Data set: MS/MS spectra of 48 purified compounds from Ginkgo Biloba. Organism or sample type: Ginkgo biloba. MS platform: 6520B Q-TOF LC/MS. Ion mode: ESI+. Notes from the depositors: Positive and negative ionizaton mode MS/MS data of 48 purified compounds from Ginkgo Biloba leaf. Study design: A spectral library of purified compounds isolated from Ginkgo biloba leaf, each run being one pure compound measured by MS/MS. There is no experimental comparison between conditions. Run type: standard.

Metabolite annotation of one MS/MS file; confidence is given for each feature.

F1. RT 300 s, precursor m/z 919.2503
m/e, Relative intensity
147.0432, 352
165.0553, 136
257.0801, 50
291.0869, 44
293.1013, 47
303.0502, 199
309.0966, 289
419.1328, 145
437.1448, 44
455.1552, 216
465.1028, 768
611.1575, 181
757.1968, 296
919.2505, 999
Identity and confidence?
The ion is C42H47O23+. Class: Flavonoids.
Assigned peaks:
147.0432 C9H7O2+
165.0553 C9H9O3+
257.0801 C15H13O4+
291.0869 C15H15O6+
293.1013 C15H17O6+
303.0502 C15H11O7+
309.0966 C15H17O7+
419.1328 C21H23O9+
437.1448 C21H25O10+
455.1552 C21H27O11+
465.1028 C21H21O12+
757.1968 C36H37O18+ (C6H10O5 lost)
919.2505 C42H47O23+ (precursor)

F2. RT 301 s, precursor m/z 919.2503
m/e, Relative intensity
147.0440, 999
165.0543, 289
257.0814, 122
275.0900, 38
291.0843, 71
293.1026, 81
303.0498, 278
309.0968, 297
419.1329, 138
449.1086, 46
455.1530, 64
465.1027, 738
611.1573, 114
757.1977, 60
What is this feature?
The ion is C42H47O23+. Class: Flavonoids.
Assigned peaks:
147.0440 C9H7O2+
165.0543 C9H9O3+
257.0814 C15H13O4+
293.1026 C15H17O6+
303.0498 C15H11O7+
309.0968 C15H17O7+
419.1329 C21H23O9+
449.1086 C21H21O11+
465.1027 C21H21O12+
757.1977 C36H37O18+ (C6H10O5 lost)

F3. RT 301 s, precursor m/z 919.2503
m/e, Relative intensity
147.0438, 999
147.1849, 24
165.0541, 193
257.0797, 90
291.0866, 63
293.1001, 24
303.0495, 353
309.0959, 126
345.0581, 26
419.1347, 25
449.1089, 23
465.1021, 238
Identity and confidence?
The ion is C42H47O23+. Class: Flavonoids.
Assigned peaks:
147.0438 C9H7O2+
165.0541 C9H9O3+
291.0866 C15H15O6+
303.0495 C15H11O7+
465.1021 C21H21O12+

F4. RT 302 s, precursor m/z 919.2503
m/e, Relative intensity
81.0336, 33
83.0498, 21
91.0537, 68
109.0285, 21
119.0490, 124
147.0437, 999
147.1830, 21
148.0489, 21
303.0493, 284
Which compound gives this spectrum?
The ion is C42H47O23+. Class: Flavonoids.
Assigned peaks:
91.0537 C7H7+
119.0490 C8H7O+
147.0437 C9H7O2+
303.0493 C15H11O7+

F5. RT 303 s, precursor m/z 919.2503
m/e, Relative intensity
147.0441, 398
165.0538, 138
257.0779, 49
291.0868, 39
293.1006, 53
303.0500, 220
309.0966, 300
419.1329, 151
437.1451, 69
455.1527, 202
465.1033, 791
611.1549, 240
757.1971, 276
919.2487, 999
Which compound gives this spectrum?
The ion is C42H47O23+. Class: Flavonoids.
Assigned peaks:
147.0441 C9H7O2+
165.0538 C9H9O3+
291.0868 C15H15O6+
303.0500 C15H11O7+
309.0966 C15H17O7+
419.1329 C21H23O9+
437.1451 C21H25O10+
465.1033 C21H21O12+
757.1971 C36H37O18+ (C6H10O5 lost)
919.2487 C42H47O23+ (precursor)

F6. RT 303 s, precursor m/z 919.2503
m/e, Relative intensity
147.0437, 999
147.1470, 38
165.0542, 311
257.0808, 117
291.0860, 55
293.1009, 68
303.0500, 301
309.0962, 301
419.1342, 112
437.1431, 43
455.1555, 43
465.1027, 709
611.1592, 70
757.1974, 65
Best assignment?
The ion is C42H47O23+. Class: Flavonoids.
Assigned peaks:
147.0437 C9H7O2+
165.0542 C9H9O3+
257.0808 C15H13O4+
291.0860 C15H15O6+
303.0500 C15H11O7+
309.0962 C15H17O7+
419.1342 C21H23O9+
437.1431 C21H25O10+
455.1555 C21H27O11+
465.1027 C21H21O12+
611.1592 C27H31O16+
757.1974 C36H37O18+ (C6H10O5 lost)

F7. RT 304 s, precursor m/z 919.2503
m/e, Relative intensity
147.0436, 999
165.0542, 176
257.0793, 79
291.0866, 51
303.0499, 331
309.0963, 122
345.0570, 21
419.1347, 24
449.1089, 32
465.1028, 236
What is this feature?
The ion is C42H47O23+. Class: Flavonoids.
Assigned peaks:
147.0436 C9H7O2+
165.0542 C9H9O3+
291.0866 C15H15O6+
303.0499 C15H11O7+
309.0963 C15H17O7+
465.1028 C21H21O12+

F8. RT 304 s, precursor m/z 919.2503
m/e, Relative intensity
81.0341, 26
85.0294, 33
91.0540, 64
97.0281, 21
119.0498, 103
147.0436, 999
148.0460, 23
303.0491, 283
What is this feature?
The ion is C42H47O23+. Class: Flavonoids.
Assigned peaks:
91.0540 C7H7+
119.0498 C8H7O+
147.0436 C9H7O2+
303.0491 C15H11O7+
